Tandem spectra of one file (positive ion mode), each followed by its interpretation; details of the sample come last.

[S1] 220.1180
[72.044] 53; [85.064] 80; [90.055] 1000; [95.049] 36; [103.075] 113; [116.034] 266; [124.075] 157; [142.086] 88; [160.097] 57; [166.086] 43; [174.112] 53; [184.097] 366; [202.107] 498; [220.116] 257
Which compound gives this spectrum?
pantothenic acid, C9H17NO5, [M+H]+, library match (level 2). SMILES CC(C)(CO)C(O)C(=O)NCCC(=O)O. Belongs to Organic oxygen compounds > Organooxygen compounds. Retention 107 s.
Peak assignments: m/z 72.044 C3H6NO+ (loss of C6H12O4) | m/z 85.064 C5H9O+ (loss of C4H9NO4) | m/z 90.055 C3H8NO2+ (loss of C6H10O3) | m/z 95.049 C6H7O+ (loss of C3H11NO4) | m/z 103.075 C5H11O2+ (*C(O)C(C)(C)CO) | m/z 116.034 C4H6NO3+ (*C(=O)NCCC(=O)O) | m/z 124.075 C7H10NO+ (loss of C2H8O4) | m/z 142.086 C7H12NO2+ (loss of C2H6O3) | m/z 160.097 C7H14NO3+ (*CNC(=O)C(O)C(C)(C)CO) | m/z 166.086 C9H12NO2+ (loss of 3 H2O) | m/z 174.112 C8H16NO3+ (loss of CH2O2) | m/z 184.097 C9H14NO3+ (loss of 2 H2O) | m/z 202.107 C9H16NO4+ (loss of H2O) | m/z 220.116 precursor

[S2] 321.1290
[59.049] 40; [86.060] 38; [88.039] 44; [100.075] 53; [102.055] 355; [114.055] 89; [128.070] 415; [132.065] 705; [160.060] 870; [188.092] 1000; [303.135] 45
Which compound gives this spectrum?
Ion C12H21N2O8+, likely [M+H]+ of C12H20N2O8; structure open. Class: Carboxylic acids and derivatives. Retention 115 s.
Peak assignments: m/z 88.039 C3H6NO2+ | m/z 100.075 C5H10NO+ | m/z 102.055 C4H8NO2+ | m/z 114.055 C5H8NO2+ | m/z 128.070 C6H10NO2+ (loss of C6H11NO6) | m/z 132.065 C5H10NO3+ (loss of C7H11NO5) | m/z 160.060 C6H10NO4+ (loss of C6H11NO4) | m/z 188.092 C8H14NO4+ (loss of C4H7NO4)

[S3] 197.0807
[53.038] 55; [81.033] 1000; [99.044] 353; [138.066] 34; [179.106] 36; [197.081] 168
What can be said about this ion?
Composition C10H13O4+; not identified further. Retention 126 s.
Peak assignments: m/z 53.038 C4H5+ (loss of C6H8O4) | m/z 81.033 C5H5O+ (loss of C5H8O3) | m/z 99.044 C5H7O2+ (loss of C5H6O2) | m/z 197.081 precursor

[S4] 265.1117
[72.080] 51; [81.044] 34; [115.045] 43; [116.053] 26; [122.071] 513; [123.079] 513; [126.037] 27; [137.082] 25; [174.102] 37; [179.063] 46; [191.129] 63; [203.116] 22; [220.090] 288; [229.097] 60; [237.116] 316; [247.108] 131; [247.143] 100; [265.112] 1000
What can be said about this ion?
Composition C12H17N4OS+; not identified further. Retention 166 s.
Peak assignments: m/z 72.080 C4H10N+ (loss of C8H7N3OS) | m/z 81.044 C4H5N2+ (loss of C8H12N2OS) | m/z 116.053 C5H10NS+ (loss of C7H7N3O) | m/z 122.071 C6H8N3+ (loss of C6H9NOS) | m/z 123.079 C6H9N3+• | m/z 126.037 C6H8NS+ (loss of C6H9N3O) | m/z 137.082 C6H9N4+ (loss of C6H8OS) | m/z 174.102 C10H12N3+ (loss of C2H5NOS) | m/z 179.063 C9H11N2S+ (loss of C3H6N2O) | m/z 191.129 C10H15N4+ (loss of C2H2OS) | m/z 220.090 C11H14N3S+ (loss of CH3NO) | m/z 237.116 C11H17N4S+ (loss of CO) | m/z 265.112 precursor

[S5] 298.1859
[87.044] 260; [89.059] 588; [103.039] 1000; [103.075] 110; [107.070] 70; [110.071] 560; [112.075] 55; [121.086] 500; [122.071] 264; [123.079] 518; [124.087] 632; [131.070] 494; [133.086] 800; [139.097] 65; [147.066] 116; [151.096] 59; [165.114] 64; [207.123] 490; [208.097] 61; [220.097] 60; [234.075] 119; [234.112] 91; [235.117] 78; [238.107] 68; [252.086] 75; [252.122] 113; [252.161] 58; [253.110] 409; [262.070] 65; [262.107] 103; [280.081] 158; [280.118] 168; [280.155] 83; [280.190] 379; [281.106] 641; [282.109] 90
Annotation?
Ion C12H28NO7+, likely [M+NH4]+ of C12H24O7; structure open. Retention 172 s.
Structure candidates for C12H24O7 [M+NH4]+, most likely first: CCOC(=O)COCCOCCOCCOCCO: 18% | other: 82%
Peak assignments: m/z 87.044 C4H7O2+ | m/z 89.059 C4H9O2+ | m/z 103.039 C4H7O3+ (loss of C8H21NO4) | m/z 103.075 C5H11O2+ (loss of C7H17NO5) | m/z 107.070 C4H11O3+ (loss of C8H17NO4) | m/z 121.086 C5H13O3+ (loss of C7H15NO4) | m/z 123.079 C8H11O+ (loss of C4H17NO6) | m/z 131.070 C6H11O3+ (loss of C6H17NO4) | m/z 133.086 C6H13O3+ (loss of C6H15NO4) | m/z 147.066 C6H11O4+ (loss of C6H17NO3) | m/z 151.096 C6H15O4+ (loss of C6H13NO3) | m/z 207.123 C9H19O5+ (loss of C3H9NO2) | m/z 235.117 C10H19O6+ (loss of C2H9NO)

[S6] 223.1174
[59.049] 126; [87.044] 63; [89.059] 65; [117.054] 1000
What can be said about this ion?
Ion C9H19O6+, likely [M+H]+ of C9H18O6; structure open. Class: Carboxylic acids and derivatives. Retention 176 s.
Structure candidates for C9H18O6 [M+H]+, most likely first: methyl 2-[2-[2-(2-hydroxyethoxy)ethoxy]ethoxy]acetate, COC(=O)COCCOCCOCCO: 22% | 2-[2-(2-hydroxyethoxy)ethoxy]ethyl 2-methoxyacetate, COCC(=O)OCCOCCOCCO: 12% | other: 66%
Peak assignments: m/z 59.049 C3H7O+ (loss of C6H12O5) | m/z 87.044 C4H7O2+ (loss of C5H12O4) | m/z 89.059 C4H9O2+ (loss of C5H10O4) | m/z 117.054 C5H9O3+ (loss of C4H10O3)

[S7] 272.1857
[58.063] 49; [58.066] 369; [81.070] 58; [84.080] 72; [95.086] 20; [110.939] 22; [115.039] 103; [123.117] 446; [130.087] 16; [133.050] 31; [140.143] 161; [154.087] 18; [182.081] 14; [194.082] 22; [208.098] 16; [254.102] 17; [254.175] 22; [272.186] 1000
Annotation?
Ion C14H26NO4+, likely [M+H]+ of C14H25NO4; structure open. Retention 193 s.
Structure candidates for C14H25NO4 [M+H]+, most likely first: COC(=O)CCC(=O)OC1CC(C)(C)NC(C)(C)C1: 38% | CC1(C)CC(OC(=O)CCCC(=O)O)CC(C)(C)N1: 37% | other: 25%
Peak assignments: m/z 58.066 C3H8N+ | m/z 81.070 C6H9+ (loss of C8H17NO4) | m/z 84.080 C5H10N+ (loss of C9H16O4) | m/z 95.086 C7H11+ (loss of C7H15NO4) | m/z 115.039 C5H7O3+ (loss of C9H19NO) | m/z 123.117 C9H15+ (loss of C5H11NO4) | m/z 133.050 C5H9O4+ (loss of C9H17N) | m/z 140.143 C9H18N+ (loss of C5H8O4) | m/z 254.175 C14H24NO3+ (loss of H2O) | m/z 272.186 precursor

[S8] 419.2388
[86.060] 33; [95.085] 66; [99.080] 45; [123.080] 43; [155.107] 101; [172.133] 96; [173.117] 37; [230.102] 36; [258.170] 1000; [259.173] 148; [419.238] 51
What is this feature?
Ion formula probably C19H35N2O8+. Retention 213 s.
Peak assignments: m/z 95.085 C7H11+ | m/z 99.080 C6H11O+ | m/z 123.080 C8H11O+ | m/z 155.107 C9H15O2+ | m/z 172.133 C9H18NO2+ | m/z 258.170 C13H24NO4+ (loss of C6H11NO4) | m/z 419.238 precursor

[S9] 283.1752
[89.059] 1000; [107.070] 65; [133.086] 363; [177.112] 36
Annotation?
[M+H]+, C12H26O7, C(COCCOCCOCCOCCO)OCCO, Hexaethylene glycol [level 2]. Belongs to Organic oxygen compounds / Organooxygen compounds. Retention 221 s.
Peak assignments: m/z 89.059 C4H9O2+ (*CCOCCO) | m/z 133.086 C6H13O3+ (*CCOCCOCCO) | m/z 177.112 C8H17O4+ (*CCOCCOCCOCCO)

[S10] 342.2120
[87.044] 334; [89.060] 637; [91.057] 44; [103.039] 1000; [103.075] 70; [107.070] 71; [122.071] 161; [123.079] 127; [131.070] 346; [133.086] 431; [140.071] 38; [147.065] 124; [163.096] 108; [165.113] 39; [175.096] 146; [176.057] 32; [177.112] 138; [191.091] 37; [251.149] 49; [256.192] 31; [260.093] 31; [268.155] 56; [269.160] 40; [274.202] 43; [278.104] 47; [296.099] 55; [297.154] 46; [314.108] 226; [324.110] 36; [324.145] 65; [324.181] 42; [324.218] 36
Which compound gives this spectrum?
Ion C14H32NO8+, likely [M+NH4]+ of C14H28O8; structure open. Retention 230 s.
Structure candidates for C14H28O8 [M+NH4]+, most likely first: CCOC(=O)COCCOCCOCCOCCOCCO: 50% | other: 50%
Peak assignments: m/z 87.044 C4H7O2+ | m/z 89.060 C4H9O2+ | m/z 103.039 C4H7O3+ | m/z 103.075 C5H11O2+ | m/z 107.070 C4H11O3+ | m/z 123.079 C8H11O+ | m/z 131.070 C6H11O3+ | m/z 133.086 C6H13O3+ | m/z 147.065 C6H11O4+ (loss of C8H21NO4) | m/z 163.096 C7H15O4+ (loss of C7H17NO4) | m/z 175.096 C8H15O4+ (loss of C6H17NO4) | m/z 177.112 C8H17O4+ (loss of C6H15NO4) | m/z 251.149 C11H23O6+ (loss of C3H9NO2) | m/z 269.160 C11H25O7+ (loss of C3H7NO) | m/z 297.154 C12H25O8+ (loss of C2H7N)

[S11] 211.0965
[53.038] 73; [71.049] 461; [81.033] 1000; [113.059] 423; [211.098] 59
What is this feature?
Composition C11H15O4+; not identified further. Retention 232 s.
Peak assignments: m/z 53.038 C4H5+ (loss of C7H10O4) | m/z 71.049 C4H7O+ (loss of C7H8O3) | m/z 81.033 C5H5O+ (loss of C6H10O3) | m/z 113.059 C6H9O2+ (loss of C5H6O2) | m/z 211.098 precursor

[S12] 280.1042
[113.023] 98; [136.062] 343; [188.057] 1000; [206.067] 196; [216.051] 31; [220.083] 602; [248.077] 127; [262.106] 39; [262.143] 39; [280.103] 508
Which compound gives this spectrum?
Ion C11H14N5O4+, likely [M+H]+ of C11H13N5O4; structure open. Class: Carboxylic acids and derivatives. Retention 239 s.
Structure candidates for C11H13N5O4 [M+H]+, most likely first: COC(=O)CC(Nc1ncnc2nc[nH]c12)C(=O)OC (in silico): 17% | other: 83%
Peak assignments: m/z 113.023 C5H5O3+ (loss of C6H9N5O) | m/z 136.062 C5H6N5+ (loss of C6H8O4) | m/z 188.057 C8H6N5O+ (loss of C3H8O3) | m/z 206.067 C8H8N5O2+ (loss of C3H6O2) | m/z 220.083 C9H10N5O2+ (loss of C2H4O2) | m/z 248.077 C10H10N5O3+ (loss of CH4O) | m/z 280.103 precursor

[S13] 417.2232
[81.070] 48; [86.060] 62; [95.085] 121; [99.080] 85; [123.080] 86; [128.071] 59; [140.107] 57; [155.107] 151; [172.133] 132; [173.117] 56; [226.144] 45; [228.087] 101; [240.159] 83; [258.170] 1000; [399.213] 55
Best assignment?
Ion formula probably C19H33N2O8+. Retention 243 s.
Peak assignments: m/z 81.070 C6H9+ | m/z 86.060 C4H8NO+ | m/z 95.085 C7H11+ | m/z 99.080 C6H11O+ | m/z 123.080 C8H11O+ | m/z 128.071 C6H10NO2+ | m/z 140.107 C8H14NO+ | m/z 155.107 C9H15O2+ | m/z 172.133 C9H18NO2+ | m/z 173.117 C9H17O3+ | m/z 226.144 C12H20NO3+ (loss of C7H13NO5) | m/z 228.087 C10H14NO5+ (loss of C9H19NO3) | m/z 240.159 C13H22NO3+ (loss of C6H11NO5) | m/z 258.170 C13H24NO4+ (loss of C6H9NO4) | m/z 399.213 C19H31N2O7+ (loss of H2O)

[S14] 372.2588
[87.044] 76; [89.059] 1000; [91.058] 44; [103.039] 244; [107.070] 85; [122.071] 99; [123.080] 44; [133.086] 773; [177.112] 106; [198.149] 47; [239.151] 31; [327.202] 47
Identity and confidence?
Ion C16H38NO8+, likely [M+NH4]+ of C16H34O8; structure open. Retention 247 s.
Structure candidates for C16H34O8 [M+NH4]+, most likely first: CCOCCOCCOCCOCCOCCOCCOCCO: 12% | other: 88%
Peak assignments: m/z 87.044 C4H7O2+ | m/z 89.059 C4H9O2+ | m/z 103.039 C4H7O3+ | m/z 107.070 C4H11O3+ | m/z 123.080 C8H11O+ | m/z 133.086 C6H13O3+ | m/z 177.112 C8H17O4+ (loss of C8H21NO4) | m/z 198.149 C11H20NO2+ (loss of C5H18O6) | m/z 327.202 C14H31O8+ (loss of C2H7N)

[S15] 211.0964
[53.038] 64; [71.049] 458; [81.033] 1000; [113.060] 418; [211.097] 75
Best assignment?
Composition C11H15O4+; not identified further. Retention 254 s.
Peak assignments: m/z 53.038 C4H5+ (loss of C7H10O4) | m/z 71.049 C4H7O+ (loss of C7H8O3) | m/z 81.033 C5H5O+ (loss of C6H10O3) | m/z 113.060 C6H9O2+ (loss of C5H6O2) | m/z 211.097 precursor

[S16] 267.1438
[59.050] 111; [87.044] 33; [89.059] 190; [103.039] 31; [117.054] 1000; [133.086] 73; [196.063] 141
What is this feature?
Ion C11H23O7+, likely [M+H]+ of C11H22O7; structure open. Class: Carboxylic acids and derivatives. Retention 254 s.
Structure candidates for C11H22O7 [M+H]+, most likely first: COC(=O)COCCOCCOCCOCCO: 37% | other: 63%
Peak assignments: m/z 59.050 C3H7O+ | m/z 89.059 C4H9O2+ (loss of C7H14O5) | m/z 117.054 C5H9O3+ (loss of C6H14O4) | m/z 133.086 C6H13O3+ (loss of C5H10O4)

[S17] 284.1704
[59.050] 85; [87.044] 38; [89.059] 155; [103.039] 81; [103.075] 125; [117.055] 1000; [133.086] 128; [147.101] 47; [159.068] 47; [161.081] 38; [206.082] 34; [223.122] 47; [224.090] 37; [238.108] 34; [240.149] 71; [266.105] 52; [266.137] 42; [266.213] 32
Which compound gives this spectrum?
Ion C11H26NO7+, likely [M+NH4]+ of C11H22O7; structure open. Class: Carboxylic acids and derivatives. Retention 264 s.
Peak assignments: m/z 59.050 C3H7O+ | m/z 89.059 C4H9O2+ (loss of C7H17NO5) | m/z 103.039 C4H7O3+ (loss of C7H19NO4) | m/z 103.075 C5H11O2+ (loss of C6H15NO5) | m/z 117.055 C5H9O3+ (loss of C6H17NO4) | m/z 133.086 C6H13O3+ (loss of C5H13NO4) | m/z 147.101 C7H15O3+ (loss of C4H11NO4)

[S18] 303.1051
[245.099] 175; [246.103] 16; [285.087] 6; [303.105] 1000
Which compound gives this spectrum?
Ion C11H20NaO8+, likely [M+Na]+ of C11H20O8; structure open. Retention 272 s.
Structure candidates for C11H20O8 [M+Na]+, most likely first: COC(=O)COCCOCCOCCOCC(=O)O: 23% | other: 77%
Peak assignments: m/z 245.099 C9H18NaO6+ (loss of C2H2O2) | m/z 303.105 precursor

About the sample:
Organism or sample type: Ostreopsis
MS platform: LTQ Orbitrap Elite
Extract: PPL solid phase extraction at pH 2
Material: culture supernatant
Project: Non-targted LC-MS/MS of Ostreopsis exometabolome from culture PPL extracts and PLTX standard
Keywords: Ostreopsis, DOM, exometabolome
